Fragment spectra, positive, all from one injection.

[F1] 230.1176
LARGE (40-100%): m/z 188.071 [C11H10NO2+ loss of C3H6]; 230.118 [C14H16NO2+ (precursor)]
MEDIUM (10-40%): m/z 160.076 [C10H10NO+ loss of C4H6O]
SMALL (0-10%): m/z 145.052; 169.089; 162.055 [C9H8NO2+ loss of C5H8]; 197.084; 212.107 [C14H14NO+ loss of H2O]; 202.087 [C12H12NO2+ loss of C2H4]; 117.057; 132.044 [C8H6NO+ loss of C6H10O]; 176.071 [C10H10NO2+ loss of C4H6]; 202.122 [C13H16NO+ loss of CO]; 172.075 [C11H10NO+ loss of C3H6O]; 200.071 [C12H10NO2+ loss of C2H6]
Result: The ion is C14H16NO2+. (p = 1.00).

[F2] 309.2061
LARGE (40-100%): m/z 81.070 [C6H9+]; 59.049 [C3H7O+]; 67.054 [C5H7+]
MEDIUM (10-40%): m/z 198.065
Result: The ion is C18H29O4+. (p = 0.94).

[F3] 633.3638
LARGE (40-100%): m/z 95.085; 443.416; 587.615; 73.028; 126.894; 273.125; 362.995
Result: Not annotated.

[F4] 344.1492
LARGE (40-100%): m/z 177.055 [C10H9O3+]; 145.028 [C9H5O2+]; 117.034 [C8H5O+]
MEDIUM (10-40%): m/z 91.054; 89.039; 149.060 [C9H9O2+]
SMALL (0-10%): m/z 151.075 [C9H11O2+]; 119.049 [C8H7O+]; 186.055; 134.036
Result: [M+H]+ of C19H21NO5. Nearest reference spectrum n-feruloyl-3-methoxytyramine, COc1cc(C=CC(O)=NCCc2ccc(O)c(OC)c2)ccc1O; the fit is partial, so an isomer is as likely. Compound class: Cinnamic acids and derivatives. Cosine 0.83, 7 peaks.

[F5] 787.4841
LARGE (40-100%): m/z 109.101 [C8H13+]; 95.086 [C7H11+]; 297.258 [C22H33+]; 119.085 [C9H11+]; 105.070 [C8H9+]; 313.253 [C22H33O+]; 107.085 [C8H11+]; 93.070 [C7H9+]; 133.101 [C10H13+]; 173.132 [C13H17+]; 295.242 [C22H31+]; 187.148 [C14H19+]; 145.101 [C11H13+]
MEDIUM (10-40%): m/z 147.117 [C11H15+]; 121.101 [C9H13+]; 91.054 [C7H7+]; 131.085 [C10H11+]; 159.117 [C12H15+]; 439.361; 201.164 [C15H21+]; 175.147 [C13H19+]; 143.107 [C8H15O2+]
Result: C41H71O14+; most likely C41H70O14 as [M+H]+. No structure assigned. (p = 0.96).
